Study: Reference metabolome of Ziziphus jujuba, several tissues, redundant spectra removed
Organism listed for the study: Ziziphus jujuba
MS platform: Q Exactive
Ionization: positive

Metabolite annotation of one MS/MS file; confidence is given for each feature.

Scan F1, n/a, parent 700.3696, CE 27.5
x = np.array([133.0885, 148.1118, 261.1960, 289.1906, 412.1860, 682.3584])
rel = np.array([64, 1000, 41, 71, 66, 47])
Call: Ion C39H50N5O7+, likely [M+H]+ of C39H49N5O7; structure open. Likely class: Carboxylic acids and derivatives.
Peaks:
  412.1860 C22H26N3O5+
  289.1906 C17H25N2O2+
  261.1960 C16H25N2O+
  148.1118 C10H14N+

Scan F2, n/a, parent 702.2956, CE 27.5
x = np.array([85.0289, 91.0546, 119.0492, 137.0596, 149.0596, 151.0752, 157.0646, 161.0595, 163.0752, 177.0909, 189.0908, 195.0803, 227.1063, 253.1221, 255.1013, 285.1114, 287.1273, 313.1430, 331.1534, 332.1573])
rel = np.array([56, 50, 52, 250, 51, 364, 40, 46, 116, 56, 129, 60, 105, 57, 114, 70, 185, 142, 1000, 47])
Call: Ion C32H48NO16+, likely [M+NH4]+ of C32H44O16; structure open.
Peaks:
  331.1534 C19H23O5+
  313.1430 C19H21O4+
  287.1273 C17H19O4+
  255.1013 C16H15O3+
  253.1221 C17H17O2+
  227.1063 C15H15O2+
  195.0803 C14H11O+
  189.0908 C12H13O2+
  177.0909 C11H13O2+
  163.0752 C10H11O2+
  161.0595 C10H9O2+
  157.0646 C11H9O+
  151.0752 C9H11O2+
  149.0596 C9H9O2+
  137.0596 C8H9O2+
  119.0492 C8H7O+
  91.0546 C7H7+
  85.0289 C4H5O2+

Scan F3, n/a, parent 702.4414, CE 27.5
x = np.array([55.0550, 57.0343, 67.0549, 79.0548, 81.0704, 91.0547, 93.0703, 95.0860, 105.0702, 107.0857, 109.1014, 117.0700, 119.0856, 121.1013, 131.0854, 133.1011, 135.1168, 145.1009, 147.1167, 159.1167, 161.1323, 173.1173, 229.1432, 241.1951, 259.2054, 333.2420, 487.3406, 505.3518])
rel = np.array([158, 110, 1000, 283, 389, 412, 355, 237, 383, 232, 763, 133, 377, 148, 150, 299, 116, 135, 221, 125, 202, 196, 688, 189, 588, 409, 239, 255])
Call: Ion C36H64NO12+, likely [M+NH4]+ of C36H60O12; structure open.
Peaks:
  505.3518 C30H49O6+
  333.2420 C21H33O3+
  259.2054 C18H27O+
  241.1951 C18H25+
  229.1432 C12H21O4+
  173.1173 C9H17O3+
  161.1323 C12H17+
  159.1167 C12H15+
  147.1167 C11H15+
  145.1009 C11H13+
  135.1168 C10H15+
  133.1011 C10H13+
  131.0854 C10H11+
  121.1013 C9H13+
  119.0856 C9H11+
  117.0700 C9H9+
  109.1014 C8H13+
  107.0857 C8H11+
  105.0702 C8H9+
  95.0860 C7H11+
  93.0703 C7H9+
  91.0547 C7H7+
  81.0704 C6H9+
  79.0548 C6H7+
  67.0549 C5H7+
  57.0343 C3H5O+
  55.0550 C4H7+

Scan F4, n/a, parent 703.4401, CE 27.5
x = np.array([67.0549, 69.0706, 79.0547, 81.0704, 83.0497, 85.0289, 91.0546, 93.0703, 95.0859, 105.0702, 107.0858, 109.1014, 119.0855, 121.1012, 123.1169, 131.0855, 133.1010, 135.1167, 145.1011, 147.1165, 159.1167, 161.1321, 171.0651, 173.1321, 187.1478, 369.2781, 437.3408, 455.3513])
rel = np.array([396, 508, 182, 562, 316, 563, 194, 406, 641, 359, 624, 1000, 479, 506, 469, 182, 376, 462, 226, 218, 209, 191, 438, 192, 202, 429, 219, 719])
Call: Composition C40H63O10+; not identified further.
Peaks:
  455.3513 C30H47O3+
  437.3408 C30H45O2+
  369.2781 C25H37O2+
  187.1478 C14H19+
  173.1321 C13H17+
  171.0651 C8H11O4+
  161.1321 C12H17+
  159.1167 C12H15+
  147.1165 C11H15+
  145.1011 C11H13+
  135.1167 C10H15+
  133.1010 C10H13+
  131.0855 C10H11+
  123.1169 C9H15+
  121.1012 C9H13+
  119.0855 C9H11+
  109.1014 C8H13+
  107.0858 C8H11+
  105.0702 C8H9+
  95.0859 C7H11+
  93.0703 C7H9+
  91.0546 C7H7+
  85.0289 C4H5O2+
  83.0497 C5H7O+
  81.0704 C6H9+
  79.0547 C6H7+
  69.0706 C5H9+
  67.0549 C5H7+

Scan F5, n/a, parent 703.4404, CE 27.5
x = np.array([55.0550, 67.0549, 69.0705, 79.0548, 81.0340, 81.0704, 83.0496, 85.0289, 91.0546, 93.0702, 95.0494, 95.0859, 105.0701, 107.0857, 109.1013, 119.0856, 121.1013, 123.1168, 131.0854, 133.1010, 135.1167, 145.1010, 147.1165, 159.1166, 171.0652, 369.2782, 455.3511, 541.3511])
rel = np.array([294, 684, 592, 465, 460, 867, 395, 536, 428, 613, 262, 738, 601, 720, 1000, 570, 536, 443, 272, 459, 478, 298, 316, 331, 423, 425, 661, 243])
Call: Composition C40H63O10+; not identified further.
Peaks:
  455.3511 C30H47O3+
  369.2782 C25H37O2+
  171.0652 C8H11O4+
  159.1166 C12H15+
  147.1165 C11H15+
  145.1010 C11H13+
  135.1167 C10H15+
  133.1010 C10H13+
  131.0854 C10H11+
  123.1168 C9H15+
  121.1013 C9H13+
  119.0856 C9H11+
  109.1013 C8H13+
  107.0857 C8H11+
  105.0701 C8H9+
  95.0859 C7H11+
  95.0494 C6H7O+
  93.0702 C7H9+
  91.0546 C7H7+
  85.0289 C4H5O2+
  83.0496 C5H7O+
  81.0704 C6H9+
  81.0340 C5H5O+
  79.0548 C6H7+
  69.0705 C5H9+
  67.0549 C5H7+
  55.0550 C4H7+

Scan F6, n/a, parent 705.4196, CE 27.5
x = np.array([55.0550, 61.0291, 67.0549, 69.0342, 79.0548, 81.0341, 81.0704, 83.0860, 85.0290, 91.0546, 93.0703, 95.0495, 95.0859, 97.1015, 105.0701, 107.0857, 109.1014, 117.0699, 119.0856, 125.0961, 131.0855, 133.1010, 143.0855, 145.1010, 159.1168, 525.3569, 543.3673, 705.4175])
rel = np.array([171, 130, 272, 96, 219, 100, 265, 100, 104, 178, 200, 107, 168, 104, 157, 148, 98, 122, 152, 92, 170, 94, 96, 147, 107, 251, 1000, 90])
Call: Composition C39H61O11+; not identified further.
Peaks:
  705.4175 C39H61O11+ (precursor)
  543.3673 C33H51O6+
  525.3569 C33H49O5+
  159.1168 C12H15+
  145.1010 C11H13+
  143.0855 C11H11+
  133.1010 C10H13+
  131.0855 C10H11+
  125.0961 C8H13O+
  119.0856 C9H11+
  117.0699 C9H9+
  109.1014 C8H13+
  107.0857 C8H11+
  105.0701 C8H9+
  97.1015 C7H13+
  95.0859 C7H11+
  95.0495 C6H7O+
  93.0703 C7H9+
  91.0546 C7H7+
  85.0290 C4H5O2+
  83.0860 C6H11+
  81.0704 C6H9+
  81.0341 C5H5O+
  79.0548 C6H7+
  69.0342 C4H5O+
  67.0549 C5H7+
  61.0291 C2H5O2+
  55.0550 C4H7+

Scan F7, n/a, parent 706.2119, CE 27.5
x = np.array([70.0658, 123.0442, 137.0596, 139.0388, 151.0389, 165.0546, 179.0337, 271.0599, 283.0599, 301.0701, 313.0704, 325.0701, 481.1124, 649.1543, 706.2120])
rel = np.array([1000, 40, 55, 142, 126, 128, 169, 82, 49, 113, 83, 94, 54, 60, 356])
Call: Unknown.

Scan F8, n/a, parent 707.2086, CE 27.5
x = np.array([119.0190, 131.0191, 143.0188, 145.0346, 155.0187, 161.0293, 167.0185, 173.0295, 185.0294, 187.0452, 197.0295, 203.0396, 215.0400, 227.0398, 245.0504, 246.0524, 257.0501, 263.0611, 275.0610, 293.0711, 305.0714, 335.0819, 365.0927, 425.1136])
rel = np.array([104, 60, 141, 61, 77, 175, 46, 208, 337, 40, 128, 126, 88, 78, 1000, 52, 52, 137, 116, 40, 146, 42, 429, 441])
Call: Not annotated.

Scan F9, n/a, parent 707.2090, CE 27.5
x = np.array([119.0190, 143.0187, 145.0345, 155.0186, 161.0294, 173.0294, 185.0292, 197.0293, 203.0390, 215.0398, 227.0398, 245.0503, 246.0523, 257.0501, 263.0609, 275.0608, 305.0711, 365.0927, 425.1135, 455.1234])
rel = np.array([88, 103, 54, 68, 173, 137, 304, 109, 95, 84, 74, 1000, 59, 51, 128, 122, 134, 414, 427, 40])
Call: Not annotated.

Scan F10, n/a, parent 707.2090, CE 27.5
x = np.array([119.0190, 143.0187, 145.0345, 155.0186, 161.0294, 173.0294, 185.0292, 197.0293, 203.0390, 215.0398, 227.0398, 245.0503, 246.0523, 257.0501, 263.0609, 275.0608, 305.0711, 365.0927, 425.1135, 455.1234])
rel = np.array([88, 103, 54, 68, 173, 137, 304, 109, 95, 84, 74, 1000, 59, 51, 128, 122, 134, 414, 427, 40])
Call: Unassigned.

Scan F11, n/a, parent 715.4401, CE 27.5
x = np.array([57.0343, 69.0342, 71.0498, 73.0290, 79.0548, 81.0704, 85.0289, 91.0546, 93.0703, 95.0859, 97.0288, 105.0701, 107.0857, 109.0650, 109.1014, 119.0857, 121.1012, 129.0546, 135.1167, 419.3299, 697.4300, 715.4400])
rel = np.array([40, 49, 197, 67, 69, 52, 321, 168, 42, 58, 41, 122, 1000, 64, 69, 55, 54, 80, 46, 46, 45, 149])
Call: Composition C41H63O10+; not identified further.
Candidates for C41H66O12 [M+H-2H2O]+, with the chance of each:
  CC(C)=CC1CC(C)(O)C2C3CCC4C5(C)CCC(OC6OCC(O)C(O)C6OC6OC(C)C(O)C(O)C6O)C(C)(C)C5CCC4(C)C34COC2(C4)O1 (0.28)
  something else (0.72)
Peaks:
  715.4400 C41H63O10+ (precursor)
  697.4300 C41H61O9+
  135.1167 C10H15+
  129.0546 C6H9O3+
  121.1012 C9H13+
  119.0857 C9H11+
  109.1014 C8H13+
  109.0650 C7H9O+
  107.0857 C8H11+
  105.0701 C8H9+
  97.0288 C5H5O2+
  95.0859 C7H11+
  93.0703 C7H9+
  91.0546 C7H7+
  85.0289 C4H5O2+
  81.0704 C6H9+
  79.0548 C6H7+
  73.0290 C3H5O2+
  71.0498 C4H7O+
  69.0342 C4H5O+
  57.0343 C3H5O+

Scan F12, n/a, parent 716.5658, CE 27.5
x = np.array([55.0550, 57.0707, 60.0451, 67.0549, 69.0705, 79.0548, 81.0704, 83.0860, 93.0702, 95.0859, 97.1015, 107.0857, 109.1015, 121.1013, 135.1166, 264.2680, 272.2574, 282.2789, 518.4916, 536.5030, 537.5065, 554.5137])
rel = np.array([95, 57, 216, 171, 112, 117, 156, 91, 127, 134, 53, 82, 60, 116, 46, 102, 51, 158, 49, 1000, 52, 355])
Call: Composition C40H78NO9+; not identified further. Likely class: Sphingolipids.
Peaks:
  554.5137 C34H68NO4+
  536.5030 C34H66NO3+
  282.2789 C18H36NO+
  264.2680 C18H34N+
  135.1166 C10H15+
  121.1013 C9H13+
  109.1015 C8H13+
  107.0857 C8H11+
  97.1015 C7H13+
  95.0859 C7H11+
  93.0702 C7H9+
  83.0860 C6H11+
  81.0704 C6H9+
  79.0548 C6H7+
  69.0705 C5H9+
  67.0549 C5H7+
  60.0451 C2H6NO+
  57.0707 C4H9+
  55.0550 C4H7+
